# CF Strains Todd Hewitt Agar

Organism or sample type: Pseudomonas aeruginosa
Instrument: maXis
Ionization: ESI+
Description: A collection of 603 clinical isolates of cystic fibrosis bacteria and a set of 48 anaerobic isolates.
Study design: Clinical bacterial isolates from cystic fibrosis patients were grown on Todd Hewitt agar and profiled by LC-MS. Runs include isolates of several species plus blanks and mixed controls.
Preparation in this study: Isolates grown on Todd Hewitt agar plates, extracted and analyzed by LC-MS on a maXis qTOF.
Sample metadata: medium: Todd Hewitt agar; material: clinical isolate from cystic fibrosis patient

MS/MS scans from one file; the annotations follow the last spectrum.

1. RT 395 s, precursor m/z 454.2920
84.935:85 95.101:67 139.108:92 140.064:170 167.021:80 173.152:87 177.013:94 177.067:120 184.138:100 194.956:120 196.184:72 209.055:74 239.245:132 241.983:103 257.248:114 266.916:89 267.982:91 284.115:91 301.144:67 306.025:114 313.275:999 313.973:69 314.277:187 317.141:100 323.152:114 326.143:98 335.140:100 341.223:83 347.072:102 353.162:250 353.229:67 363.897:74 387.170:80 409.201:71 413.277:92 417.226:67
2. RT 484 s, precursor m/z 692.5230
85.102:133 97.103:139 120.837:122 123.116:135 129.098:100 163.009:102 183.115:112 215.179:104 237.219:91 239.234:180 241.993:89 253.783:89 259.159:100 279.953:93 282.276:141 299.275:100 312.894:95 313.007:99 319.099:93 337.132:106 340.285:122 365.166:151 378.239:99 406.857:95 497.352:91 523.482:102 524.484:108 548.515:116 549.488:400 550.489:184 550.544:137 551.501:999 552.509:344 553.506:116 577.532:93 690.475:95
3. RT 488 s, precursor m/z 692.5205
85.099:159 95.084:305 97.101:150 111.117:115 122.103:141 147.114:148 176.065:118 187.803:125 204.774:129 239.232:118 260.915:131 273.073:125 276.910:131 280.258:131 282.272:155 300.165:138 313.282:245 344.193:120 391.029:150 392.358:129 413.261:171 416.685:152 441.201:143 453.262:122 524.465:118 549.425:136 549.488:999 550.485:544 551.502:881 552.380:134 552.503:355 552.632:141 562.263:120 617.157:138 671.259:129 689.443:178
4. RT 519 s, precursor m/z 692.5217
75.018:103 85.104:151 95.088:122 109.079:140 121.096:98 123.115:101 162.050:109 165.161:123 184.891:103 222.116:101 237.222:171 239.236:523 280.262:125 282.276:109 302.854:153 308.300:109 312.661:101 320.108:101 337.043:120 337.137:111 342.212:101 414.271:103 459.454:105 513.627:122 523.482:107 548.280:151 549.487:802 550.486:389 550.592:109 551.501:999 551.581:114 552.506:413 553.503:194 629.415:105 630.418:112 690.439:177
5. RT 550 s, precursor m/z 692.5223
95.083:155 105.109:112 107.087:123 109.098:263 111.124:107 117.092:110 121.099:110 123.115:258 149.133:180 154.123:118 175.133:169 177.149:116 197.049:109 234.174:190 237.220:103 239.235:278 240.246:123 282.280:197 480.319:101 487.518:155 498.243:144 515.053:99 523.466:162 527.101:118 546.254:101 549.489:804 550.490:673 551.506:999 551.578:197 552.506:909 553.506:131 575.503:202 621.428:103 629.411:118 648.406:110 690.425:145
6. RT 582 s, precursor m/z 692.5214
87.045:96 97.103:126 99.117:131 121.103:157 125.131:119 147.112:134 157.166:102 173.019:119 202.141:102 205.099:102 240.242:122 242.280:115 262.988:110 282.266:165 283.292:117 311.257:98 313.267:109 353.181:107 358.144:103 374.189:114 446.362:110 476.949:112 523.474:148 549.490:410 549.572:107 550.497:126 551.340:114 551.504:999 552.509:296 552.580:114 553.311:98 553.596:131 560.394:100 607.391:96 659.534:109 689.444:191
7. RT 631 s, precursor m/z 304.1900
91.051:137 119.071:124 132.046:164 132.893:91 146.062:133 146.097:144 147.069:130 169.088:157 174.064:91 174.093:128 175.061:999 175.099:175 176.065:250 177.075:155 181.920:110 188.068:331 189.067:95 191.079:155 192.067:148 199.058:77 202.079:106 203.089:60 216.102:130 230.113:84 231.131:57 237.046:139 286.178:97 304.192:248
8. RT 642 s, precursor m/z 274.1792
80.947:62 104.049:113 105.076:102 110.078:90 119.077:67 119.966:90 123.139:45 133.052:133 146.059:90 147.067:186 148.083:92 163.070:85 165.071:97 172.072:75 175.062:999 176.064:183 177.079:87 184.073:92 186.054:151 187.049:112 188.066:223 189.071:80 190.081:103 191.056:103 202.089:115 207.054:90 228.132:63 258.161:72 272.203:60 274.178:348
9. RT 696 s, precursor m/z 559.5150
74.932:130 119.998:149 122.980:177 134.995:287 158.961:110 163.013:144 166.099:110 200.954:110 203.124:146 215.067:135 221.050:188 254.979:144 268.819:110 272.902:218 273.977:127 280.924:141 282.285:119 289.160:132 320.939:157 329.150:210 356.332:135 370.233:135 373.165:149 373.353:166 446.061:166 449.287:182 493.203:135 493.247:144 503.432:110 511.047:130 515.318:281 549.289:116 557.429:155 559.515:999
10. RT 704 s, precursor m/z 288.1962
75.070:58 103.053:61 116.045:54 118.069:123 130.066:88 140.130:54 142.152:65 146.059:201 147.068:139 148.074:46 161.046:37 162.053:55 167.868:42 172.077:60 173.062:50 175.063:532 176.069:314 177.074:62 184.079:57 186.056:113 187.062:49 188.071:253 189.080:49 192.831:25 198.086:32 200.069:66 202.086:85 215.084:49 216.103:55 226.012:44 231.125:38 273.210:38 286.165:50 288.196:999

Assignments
1 (454.2920): [M+H]+ of LPE 16:0, C21H44NO7P (rule-based lipid annotation).
Peaks:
  173.152 C10H21O2+
  177.067 C7H14O3P+
  209.055 C7H14O5P+
  257.248 C16H33O2+
  313.275 C19H37O3+
  341.223 C19H34O3P+
2 (692.5230): Lipid: PE 32:0 (C37H74NO8P, [M+H]+). Only the total of carbons and double bonds is known.
Peaks:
  123.116 C9H15+
  183.115 C7H20O3P+
  215.179 C16H23+
  237.219 C16H29O+
  239.234 C16H31O+
  282.276 C18H36NO+
  340.285 C20H38NO3+
  524.484 C36H62NO+
  548.515 C32H71NO3P+
  549.488 C35H65O4+
  551.501 C35H67O4+
  577.532 C34H74O4P+
3 (692.5205): PE 32:0, C37H74NO8P, [M+H]+; phosphatidylethanolamine by its class-specific fragments. Sum composition; the individual chains are not resolved.
Peaks:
  97.101 C7H13+
  111.117 C8H15+
  453.262 C21H42O8P+
  524.465 C32H62NO4+
  549.425 C30H62O6P+
  549.488 C35H65O4+
  551.502 C35H67O4+
4 (692.5217): Lipid: PE 32:0 (C37H74NO8P, [M+H]+). Sum composition; the individual chains are not resolved.
Peaks:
  123.115 C9H15+
  237.222 C16H29O+
  239.236 C16H31O+
  280.262 C18H34NO+
  282.276 C18H36NO+
  337.137 C14H26O7P+
  459.454 C32H59O+
  549.487 C35H65O4+
  551.501 C35H67O4+
5 (692.5223): [M+H]+ of PE 32:0, C37H74NO8P (rule-based lipid annotation).
Peaks:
  123.115 C9H15+
  149.133 C11H17+
  154.123 C9H16NO+
  175.133 C9H19O3+
  177.149 C9H21O3+
  237.220 C16H29O+
  239.235 C16H31O+
  282.280 C18H36NO+
  487.518 C35H67+
  549.489 C35H65O4+
  550.490 C31H69NO4P+
  551.506 C35H67O4+
6 (692.5214): Fragments are those of a phosphatidylethanolamine. Mass fits PE 32:0, C37H74NO8P, as [M+H]+.
Peaks:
  99.117 C7H15+
  125.131 C9H17+
  173.019 C3H10O6P+
  311.257 C19H35O3+
  549.490 C35H65O4+
  550.497 C31H69NO4P+
  551.504 C35H67O4+
7 (304.1900): Ion formula C18H26NO3+; adduct and structure open. Likely class: Quinolines and derivatives. (p = 0.97).
Peaks:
  119.071 C5H11O3+
  146.097 C10H12N+
  188.068 C11H10NO2+
  216.102 C13H14NO2+
  286.178 C18H24NO2+
  304.192 C18H26NO3+ precursor
8 (274.1792): Likely formula C17H23NO2 ([M+H]+, ion C17H24NO2+).
Chance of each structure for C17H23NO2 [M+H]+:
  0.10 3-hydroxy-2-octyl-1H-quinolin-4-one, CCCCCCCCc1nc2ccccc2c(O)c1O (in silico)
  0.05 1-hydroxy-2-octylquinolin-4-one, CCCCCCCCc1cc(=O)c2ccccc2n1O
  0.85 none of these
Peaks:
  104.049 C7H6N+
  146.059 C9H8NO+
  274.178 C17H24NO2+ precursor
9 (559.5150): Not annotated.
10 (288.1962): Ion formula C18H26NO2+; adduct and structure open. (p = 0.98).
Peaks:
  103.053 C8H7+
  130.066 C9H8N+
  146.059 C9H8NO+
  176.069 C10H10NO2+
  188.071 C11H10NO2+
  202.086 C12H12NO2+
  216.103 C13H14NO2+
  288.196 C18H26NO2+ precursor
